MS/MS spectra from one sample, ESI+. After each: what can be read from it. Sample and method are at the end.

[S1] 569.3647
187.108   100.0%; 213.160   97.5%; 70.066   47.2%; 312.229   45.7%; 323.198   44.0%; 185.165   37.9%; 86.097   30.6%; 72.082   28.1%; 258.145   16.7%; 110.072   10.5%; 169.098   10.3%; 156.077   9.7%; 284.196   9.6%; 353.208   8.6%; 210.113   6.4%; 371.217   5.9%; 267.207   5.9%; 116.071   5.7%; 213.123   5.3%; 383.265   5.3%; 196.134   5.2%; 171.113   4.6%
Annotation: C27H49N6O7+; most likely C27H48N6O7 as [M+H]+. No structure assigned. Likely class: Polypeptides. (p = 0.95). Observed at 7.2 min.
Peak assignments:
70.066 C4H8N+
72.082 C4H10N+
86.097 C5H12N+
110.072 C5H8N3+
116.071 C5H10NO2+
156.077 C6H10N3O2+
169.098 C8H13N2O2+
171.113 C8H15N2O2+
185.165 C10H21N2O+
187.108 C8H15N2O3+
196.134 C11H18NO2+
210.113 C11H16NO3+
213.160 C11H21N2O2+
258.145 C11H20N3O4+
312.229 C16H30N3O3+
323.198 C17H27N2O4+
353.208 C18H29N2O5+

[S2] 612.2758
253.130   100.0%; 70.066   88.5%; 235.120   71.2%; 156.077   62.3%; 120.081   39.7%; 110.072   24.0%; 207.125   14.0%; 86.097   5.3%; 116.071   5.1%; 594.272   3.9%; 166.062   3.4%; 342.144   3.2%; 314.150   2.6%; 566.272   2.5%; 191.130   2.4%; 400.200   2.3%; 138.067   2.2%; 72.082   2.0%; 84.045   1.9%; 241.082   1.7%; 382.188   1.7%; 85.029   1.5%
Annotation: C29H38N7O8+; most likely C29H37N7O8 as [M+H]+. No structure assigned. (p = 0.98). Observed at 7.1 min.
Peak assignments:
70.066 C4H8N+
86.097 C5H12N+
110.072 C5H8N3+
116.071 C5H10NO2+
120.081 C8H10N+
156.077 C6H10N3O2+
207.125 C10H15N4O+
235.120 C11H15N4O2+

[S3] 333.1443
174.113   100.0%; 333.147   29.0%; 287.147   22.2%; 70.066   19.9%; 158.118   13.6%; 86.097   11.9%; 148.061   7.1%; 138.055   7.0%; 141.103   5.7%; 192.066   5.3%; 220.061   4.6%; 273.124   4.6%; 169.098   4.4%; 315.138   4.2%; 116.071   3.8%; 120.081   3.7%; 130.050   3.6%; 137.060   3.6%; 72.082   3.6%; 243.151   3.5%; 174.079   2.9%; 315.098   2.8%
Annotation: C17H21N2O5+; most likely C17H20N2O5 as [M+H]+. No structure assigned. (p = 0.82). Observed at 7.2 min.
Peak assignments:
70.066 C4H8N+
86.097 C5H12N+
138.055 C7H8NO2+ (loss of C10H13NO3)
141.103 C7H13N2O+ (loss of C10H8O4)
148.061 C5H10NO4+ (loss of C12H11NO)
158.118 C8H16NO2+ (loss of C9H5NO3)
169.098 C8H13N2O2+ (loss of C9H8O3)
174.113 C8H16NO3+ (loss of C9H5NO2)
192.066 C10H10NO3+ (loss of C7H11NO2)
220.061 C11H10NO4+ (loss of C6H11NO)
273.124 C15H17N2O3+ (loss of C2H4O2)
333.147 C17H21N2O5+ (precursor)

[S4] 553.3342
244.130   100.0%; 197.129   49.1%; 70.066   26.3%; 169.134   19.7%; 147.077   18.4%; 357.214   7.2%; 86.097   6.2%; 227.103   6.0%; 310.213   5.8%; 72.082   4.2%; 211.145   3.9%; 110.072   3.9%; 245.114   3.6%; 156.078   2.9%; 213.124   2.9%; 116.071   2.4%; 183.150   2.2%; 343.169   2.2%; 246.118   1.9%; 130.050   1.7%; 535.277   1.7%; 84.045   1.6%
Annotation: C26H45N6O7+; most likely C26H44N6O7 as [M+H]+. No structure assigned. (p = 0.98). Observed at 7.1 min.
Peak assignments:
70.066 C4H8N+
72.082 C4H10N+
86.097 C5H12N+
147.077 C5H11N2O3+
169.134 C9H17N2O+
197.129 C10H17N2O2+
227.103 C10H15N2O4+
244.130 C10H18N3O4+
310.213 C16H28N3O3+
357.214 C16H29N4O5+ (loss of C10H16N2O2)

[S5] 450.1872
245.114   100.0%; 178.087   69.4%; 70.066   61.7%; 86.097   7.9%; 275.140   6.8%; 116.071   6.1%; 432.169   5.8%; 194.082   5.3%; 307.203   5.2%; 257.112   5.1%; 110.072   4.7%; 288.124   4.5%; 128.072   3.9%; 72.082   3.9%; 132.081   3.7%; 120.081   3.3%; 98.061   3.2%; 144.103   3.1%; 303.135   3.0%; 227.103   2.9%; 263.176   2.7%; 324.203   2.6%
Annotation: C21H28N3O8+; most likely C21H27N3O8 as [M+H]+. No structure assigned. (p = 0.97). Observed at 7.3 min.
Peak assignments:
70.066 C4H8N+
86.097 C5H12N+
110.072 C5H8N3+
116.071 C5H10NO2+
178.087 C10H12NO2+
194.082 C10H12NO3+
245.114 C10H17N2O5+
275.140 C15H19N2O3+ (loss of C6H9NO5)
288.124 C16H18NO4+ (loss of C5H10N2O4)

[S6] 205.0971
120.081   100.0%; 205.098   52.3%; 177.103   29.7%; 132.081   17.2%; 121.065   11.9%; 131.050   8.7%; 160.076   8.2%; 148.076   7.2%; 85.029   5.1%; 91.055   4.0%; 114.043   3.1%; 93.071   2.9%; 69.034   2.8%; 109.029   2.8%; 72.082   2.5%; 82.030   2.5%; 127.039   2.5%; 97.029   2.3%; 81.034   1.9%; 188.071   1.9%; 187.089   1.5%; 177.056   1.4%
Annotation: Ion formula C11H13N2O2+; adduct and structure open. (p = 1.00). Observed at 7.1 min.
Peak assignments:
85.029 C4H5O2+ (loss of C7H8N2)
120.081 C8H10N+ (loss of C3H3NO2)
121.065 C8H9O+ (loss of C3H4N2O)
131.050 C9H7O+ (loss of C2H6N2O)
132.081 C9H10N+ (loss of C2H3NO2)
148.076 C9H10NO+ (loss of C2H3NO)
160.076 C10H10NO+ (loss of CH3NO)
177.103 C10H13N2O+ (loss of CO)
205.098 C11H13N2O2+ (precursor)

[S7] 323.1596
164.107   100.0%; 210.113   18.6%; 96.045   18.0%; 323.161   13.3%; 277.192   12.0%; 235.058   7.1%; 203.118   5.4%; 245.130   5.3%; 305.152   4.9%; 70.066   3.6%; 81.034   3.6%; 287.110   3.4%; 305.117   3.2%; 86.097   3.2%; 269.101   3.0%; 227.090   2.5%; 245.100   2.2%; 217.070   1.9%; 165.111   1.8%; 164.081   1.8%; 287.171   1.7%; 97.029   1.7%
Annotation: C16H23N2O5+; most likely C16H22N2O5 as [M+H]+. No structure assigned. (p = 0.85). Observed at 7.1 min.
Peak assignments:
96.045 C5H6NO+
164.107 C10H14NO+ (loss of C6H9NO4)
203.118 C12H15N2O+ (loss of C4H8O4)
210.113 C11H16NO3+ (loss of C5H7NO2)
245.130 C14H17N2O2+ (loss of C2H6O3)
305.152 C16H21N2O4+ (loss of H2O)
323.161 C16H23N2O5+ (precursor)

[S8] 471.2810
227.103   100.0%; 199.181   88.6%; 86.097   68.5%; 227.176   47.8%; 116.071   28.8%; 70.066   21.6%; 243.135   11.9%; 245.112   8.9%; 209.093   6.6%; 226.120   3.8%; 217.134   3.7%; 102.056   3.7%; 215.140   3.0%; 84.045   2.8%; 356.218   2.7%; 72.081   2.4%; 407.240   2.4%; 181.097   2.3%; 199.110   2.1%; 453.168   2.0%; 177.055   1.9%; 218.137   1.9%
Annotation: Ion formula C22H39N4O7+; adduct and structure open. (p = 0.99). Observed at 7.2 min.
Peak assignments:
70.066 C4H8N+
86.097 C5H12N+
116.071 C5H10NO2+
199.181 C11H23N2O+
209.093 C10H13N2O3+
227.103 C10H15N2O4+
227.176 C12H23N2O2+
243.135 C11H19N2O4+

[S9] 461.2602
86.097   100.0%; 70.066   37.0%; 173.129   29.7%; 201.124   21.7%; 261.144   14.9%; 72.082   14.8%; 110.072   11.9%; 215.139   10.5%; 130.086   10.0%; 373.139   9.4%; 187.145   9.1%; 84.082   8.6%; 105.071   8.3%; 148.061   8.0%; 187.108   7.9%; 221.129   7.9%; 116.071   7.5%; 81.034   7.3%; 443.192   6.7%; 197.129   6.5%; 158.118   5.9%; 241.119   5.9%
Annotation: C20H37N4O8+; most likely C20H36N4O8 as [M+H]+. No structure assigned. (p = 0.96). Observed at 7.1 min.
Peak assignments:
70.066 C4H8N+
72.082 C4H10N+
81.034 C5H5O+
84.082 C5H10N+
86.097 C5H12N+
105.071 C8H9+
110.072 C5H8N3+
116.071 C5H10NO2+
130.086 C6H12NO2+
148.061 C5H10NO4+
158.118 C8H16NO2+
173.129 C8H17N2O2+
187.108 C8H15N2O3+
187.145 C9H19N2O2+
197.129 C10H17N2O2+
201.124 C9H17N2O3+
215.139 C10H19N2O3+
221.129 C12H17N2O2+
241.119 C11H17N2O4+

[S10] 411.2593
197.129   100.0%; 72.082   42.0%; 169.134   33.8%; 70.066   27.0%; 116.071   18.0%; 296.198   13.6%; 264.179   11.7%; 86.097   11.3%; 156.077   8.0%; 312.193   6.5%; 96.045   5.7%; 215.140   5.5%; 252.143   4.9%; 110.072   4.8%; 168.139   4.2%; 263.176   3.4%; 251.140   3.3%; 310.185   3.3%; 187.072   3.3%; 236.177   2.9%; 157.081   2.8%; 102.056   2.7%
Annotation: C20H35N4O5+; most likely C20H34N4O5 as [M+H]+. No structure assigned. (p = 0.95). Observed at 7.1 min.
Structure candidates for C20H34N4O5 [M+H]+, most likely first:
CC(C)C(N)C(=O)N1CCCC1C(=O)NC(C(=O)N1CCCC1C(=O)O)C(C)C (in silico), p=0.21
Pro-Val-Val-Pro, CC(C)C(NC(=O)C1CCCN1)C(=O)NC(C(=O)N1CCCC1C(=O)O)C(C)C, p=0.04
other, p=0.75
Peak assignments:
70.066 C4H8N+
72.082 C4H10N+
86.097 C5H12N+
96.045 C5H6NO+
110.072 C5H8N3+
116.071 C5H10NO2+
156.077 C6H10N3O2+
168.139 C10H18NO+
169.134 C9H17N2O+
197.129 C10H17N2O2+
215.140 C10H19N2O3+ (loss of C10H16N2O2)
296.198 C15H26N3O3+ (loss of C5H9NO2)
312.193 C15H26N3O4+ (loss of C5H9NO)

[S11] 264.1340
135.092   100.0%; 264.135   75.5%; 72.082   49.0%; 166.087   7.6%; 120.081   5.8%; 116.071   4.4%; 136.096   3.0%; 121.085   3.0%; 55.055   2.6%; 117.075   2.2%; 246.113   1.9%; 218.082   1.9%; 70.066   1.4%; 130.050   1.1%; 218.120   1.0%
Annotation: Best ion formula, uncertain: C13H18N3O3+. (p = 0.59). Observed at 7.2 min.
Peak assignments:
72.082 C4H10N+ (loss of C9H8N2O3)
116.071 C5H10NO2+ (loss of C8H8N2O)
120.081 C8H10N+ (loss of C5H8N2O3)
135.092 C8H11N2+ (loss of C5H7NO3)
166.087 C9H12NO2+ (loss of C4H6N2O)
264.135 C13H18N3O3+ (precursor)

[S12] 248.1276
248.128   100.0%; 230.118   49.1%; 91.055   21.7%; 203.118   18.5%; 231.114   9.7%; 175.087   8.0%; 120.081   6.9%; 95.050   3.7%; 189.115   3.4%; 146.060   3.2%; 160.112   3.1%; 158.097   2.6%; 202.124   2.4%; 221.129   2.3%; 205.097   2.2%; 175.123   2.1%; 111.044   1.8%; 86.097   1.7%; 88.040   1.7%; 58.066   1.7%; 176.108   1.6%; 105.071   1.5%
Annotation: Ion formula C14H18NO3+; adduct and structure open. (p = 0.97). Observed at 7.2 min.
Peak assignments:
91.055 C7H7+ (loss of C7H11NO3)
95.050 C6H7O+ (loss of C8H11NO2)
120.081 C8H10N+ (loss of C6H8O3)
146.060 C9H8NO+ (loss of C5H10O2)
158.097 C11H12N+ (loss of C3H6O3)
160.112 C11H14N+ (loss of C3H4O3)
202.124 C13H16NO+ (loss of CH2O2)
230.118 C14H16NO2+ (loss of H2O)
248.128 C14H18NO3+ (precursor)

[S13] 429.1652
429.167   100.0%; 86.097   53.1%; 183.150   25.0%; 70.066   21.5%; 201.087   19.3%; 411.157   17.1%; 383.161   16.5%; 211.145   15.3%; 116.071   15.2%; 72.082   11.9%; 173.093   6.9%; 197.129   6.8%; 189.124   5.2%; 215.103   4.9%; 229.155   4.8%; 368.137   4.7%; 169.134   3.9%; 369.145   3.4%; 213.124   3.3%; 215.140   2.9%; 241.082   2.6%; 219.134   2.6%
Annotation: Formula C22H24N2O7 ([M+H]+), rings plus double bonds: 12. No structure assigned. Observed at 7.1 min.
Peak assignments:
70.066 C4H8N+
72.082 C4H10N+
86.097 C5H12N+
116.071 C5H10NO2+
169.134 C9H17N2O+
173.093 C7H13N2O3+
183.150 C10H19N2O+
189.124 C8H17N2O3+
197.129 C10H17N2O2+
201.087 C8H13N2O4+
211.145 C11H19N2O2+
213.124 C10H17N2O3+
215.103 C9H15N2O4+
215.140 C10H19N2O3+
241.082 C10H13N2O5+ (loss of C12H12O2)
369.145 C20H21N2O5+ (loss of C2H4O2)
383.161 C21H23N2O5+ (loss of CH2O2)
411.157 C22H23N2O6+ (loss of H2O)
429.167 C22H25N2O7+ (precursor)

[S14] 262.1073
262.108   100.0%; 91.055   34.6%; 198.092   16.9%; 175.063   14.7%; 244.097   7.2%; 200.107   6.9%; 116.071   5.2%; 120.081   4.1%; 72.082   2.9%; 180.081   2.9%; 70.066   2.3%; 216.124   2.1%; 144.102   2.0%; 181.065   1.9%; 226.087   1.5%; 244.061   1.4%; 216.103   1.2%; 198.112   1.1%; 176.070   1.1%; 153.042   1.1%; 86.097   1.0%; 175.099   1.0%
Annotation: C14H16NO4+; most likely C14H15NO4 as [M+H]+. No structure assigned. (p = 0.95). Observed at 7.2 min.
Peak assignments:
70.066 C4H8N+ (loss of C10H8O4)
72.082 C4H10N+ (loss of C10H6O4)
91.055 C7H7+ (loss of C7H9NO4)
116.071 C5H10NO2+ (loss of C9H6O2)
120.081 C8H10N+ (loss of C6H6O4)
175.063 C10H9NO2+•
180.081 C13H10N+ (loss of CH6O4)
181.065 C13H9O+ (loss of CH7NO3)
198.092 C13H12NO+ (loss of CH2O2 + H2O)
200.107 C13H14NO+ (loss of CH2O3)
226.087 C14H12NO2+ (loss of 2 H2O)
244.097 C14H14NO3+ (loss of H2O)
262.108 C14H16NO4+ (precursor)

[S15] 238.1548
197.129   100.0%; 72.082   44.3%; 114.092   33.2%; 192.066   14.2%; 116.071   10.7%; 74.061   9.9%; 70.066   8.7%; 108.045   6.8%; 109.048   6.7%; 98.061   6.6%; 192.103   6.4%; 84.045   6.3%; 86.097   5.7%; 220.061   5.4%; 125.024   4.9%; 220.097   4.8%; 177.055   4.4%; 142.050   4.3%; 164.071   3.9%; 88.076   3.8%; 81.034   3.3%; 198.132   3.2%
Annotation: Best ion formula, uncertain: C12H20N3O2+. (p = 0.55). Observed at 7.1 min.
Peak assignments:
70.066 C4H8N+ (loss of C8H12N2O2)
72.082 C4H10N+ (loss of C8H10N2O2)
74.061 C3H8NO+ (loss of C9H12N2O)
84.045 C4H6NO+ (loss of C8H14N2O)
86.097 C5H12N+ (loss of C7H8N2O2)
98.061 C5H8NO+ (loss of C7H12N2O)
108.045 C6H6NO+ (loss of C6H14N2O)
114.092 C6H12NO+ (loss of C6H8N2O)
116.071 C5H10NO2+ (loss of C7H10N2)
192.103 C11H14NO2+ (loss of CH6N2)
197.129 C10H17N2O2+ (loss of C2H3N)

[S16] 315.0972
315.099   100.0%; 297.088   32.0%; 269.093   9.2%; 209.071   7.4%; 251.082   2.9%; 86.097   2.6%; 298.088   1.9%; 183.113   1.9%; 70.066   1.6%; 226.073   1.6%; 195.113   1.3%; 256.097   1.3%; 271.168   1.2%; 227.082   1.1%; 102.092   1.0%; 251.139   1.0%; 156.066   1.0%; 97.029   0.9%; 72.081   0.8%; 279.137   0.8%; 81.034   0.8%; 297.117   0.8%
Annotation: Best ion formula, uncertain: C16H15N2O5+. (p = 0.72). Observed at 7.2 min.
Peak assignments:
70.066 C4H8N+
209.071 C13H9N2O+ (loss of C3H6O4)
251.082 C15H11N2O2+ (loss of CH2O2 + H2O)
256.097 C15H14NO3+ (loss of CHNO2)
269.093 C15H13N2O3+ (loss of CH2O2)
297.088 C16H13N2O4+ (loss of H2O)
315.099 C16H15N2O5+ (precursor)

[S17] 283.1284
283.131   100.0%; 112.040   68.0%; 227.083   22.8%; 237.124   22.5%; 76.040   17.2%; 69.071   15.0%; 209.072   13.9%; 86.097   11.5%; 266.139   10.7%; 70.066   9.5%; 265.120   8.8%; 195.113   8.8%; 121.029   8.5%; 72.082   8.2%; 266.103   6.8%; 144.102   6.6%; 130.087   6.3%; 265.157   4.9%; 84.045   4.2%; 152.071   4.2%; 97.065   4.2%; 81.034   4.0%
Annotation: Ion formula C13H19N2O5+; adduct and structure open. (p = 0.99). Observed at 7.1 min.
Peak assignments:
69.071 C5H9+
70.066 C4H8N+
72.082 C4H10N+
76.040 C2H6NO2+
81.034 C5H5O+
84.045 C4H6NO+ (loss of C9H13NO4)
86.097 C5H12N+ (loss of C8H7NO5)
97.065 C6H9O+ (loss of C7H10N2O4)
112.040 C5H6NO2+ (loss of C8H13NO3)
121.029 C7H5O2+ (loss of C6H14N2O3)
130.087 C6H12NO2+ (loss of C7H7NO3)
144.102 C7H14NO2+ (loss of C6H5NO3)
152.071 C8H10NO2+ (loss of C5H9NO3)
195.113 C10H15N2O2+ (loss of C3H4O3)
237.124 C12H17N2O3+ (loss of CH2O2)
265.120 C13H17N2O4+ (loss of H2O)
266.103 C13H16NO5+ (loss of NH3)
283.131 C13H19N2O5+ (precursor)

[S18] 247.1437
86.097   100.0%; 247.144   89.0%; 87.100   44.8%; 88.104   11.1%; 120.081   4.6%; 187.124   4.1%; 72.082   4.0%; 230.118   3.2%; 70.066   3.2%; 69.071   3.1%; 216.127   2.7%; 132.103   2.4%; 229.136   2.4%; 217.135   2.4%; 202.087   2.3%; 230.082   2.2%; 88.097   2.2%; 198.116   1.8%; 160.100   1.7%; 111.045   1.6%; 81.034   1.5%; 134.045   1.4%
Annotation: Ion formula C14H19N2O2+; adduct and structure open. (p = 0.92). Observed at 7.3 min.
Peak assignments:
86.097 C5H12N+ (loss of C9H7NO2)
120.081 C8H10N+ (loss of C6H9NO2)
187.124 C12H15N2+ (loss of C2H4O2)
247.144 C14H19N2O2+ (precursor)

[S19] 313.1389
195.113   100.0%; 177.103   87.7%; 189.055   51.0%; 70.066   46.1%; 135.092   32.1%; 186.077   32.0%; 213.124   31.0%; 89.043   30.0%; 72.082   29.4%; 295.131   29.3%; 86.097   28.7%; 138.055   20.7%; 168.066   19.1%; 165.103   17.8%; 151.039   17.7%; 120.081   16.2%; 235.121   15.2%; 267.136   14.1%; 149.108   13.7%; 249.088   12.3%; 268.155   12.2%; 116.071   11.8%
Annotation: Best ion formula, uncertain: C14H21N2O6+. (p = 0.72). Observed at 7.1 min.
Peak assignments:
70.066 C4H8N+
72.082 C4H10N+
86.097 C5H12N+
116.071 C5H10NO2+ (loss of C9H11NO4)
120.081 C8H10N+ (loss of C6H11NO6)
135.092 C8H11N2+ (loss of C6H10O6)
138.055 C7H8NO2+ (loss of C7H13NO4)
149.108 C9H13N2+ (loss of C5H8O6)
151.039 C8H7O3+ (loss of C6H14N2O3)
165.103 C9H13N2O+ (loss of C5H8O5)
168.066 C8H10NO3+ (loss of C6H11NO3)
177.103 C10H13N2O+ (loss of C4H8O5)
186.077 C8H12NO4+ (loss of C6H9NO2)
189.055 C11H9O3+ (loss of C3H12N2O3)
195.113 C10H15N2O2+ (loss of C4H6O4)
213.124 C10H17N2O3+ (loss of C4H4O3)
235.121 C13H17NO3+•
249.088 C12H13N2O4+ (loss of C2H8O2)
267.136 C13H19N2O4+ (loss of CH2O2)

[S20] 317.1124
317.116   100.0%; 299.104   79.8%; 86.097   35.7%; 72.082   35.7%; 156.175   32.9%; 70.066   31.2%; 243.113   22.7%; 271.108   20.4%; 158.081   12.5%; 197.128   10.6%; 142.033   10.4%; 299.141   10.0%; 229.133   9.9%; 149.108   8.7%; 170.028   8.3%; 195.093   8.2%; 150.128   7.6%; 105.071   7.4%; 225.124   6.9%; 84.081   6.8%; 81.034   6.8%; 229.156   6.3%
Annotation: Best ion formula, uncertain: C16H17N2O5+. This ion alone may not settle the call. (p = 0.57). Observed at 7.1 min.
Peak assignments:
70.066 C4H8N+
72.082 C4H10N+
81.034 C5H5O+
84.081 C5H10N+
105.071 C8H9+
149.108 C9H13N2+ (loss of C7H4O5)
158.081 C7H12NO3+ (loss of C9H5NO2)
195.093 C13H11N2+ (loss of C3H6O5)
243.113 C14H15N2O2+ (loss of C2H2O3)
271.108 C15H15N2O3+ (loss of CH2O2)
299.104 C16H15N2O4+ (loss of H2O)
317.116 C16H17N2O5+ (precursor)

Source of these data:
Source given for the study: cereal vinegar sediment (food)
Acquired on: Q Exactive HF-X
Study design: Untargeted LC-MS/MS profiling of the metabolite composition of cereal vinegar sediment, a precipitate from traditional grain vinegar. Runs are replicate extracts of the same sediment in positive mode; the hepatoprotective mouse study is not part of these runs.
Extract: 80% methanol
Method: positive mode, HSS T3, Q Exactive HF-X
Material: cereal vinegar sediment
Study: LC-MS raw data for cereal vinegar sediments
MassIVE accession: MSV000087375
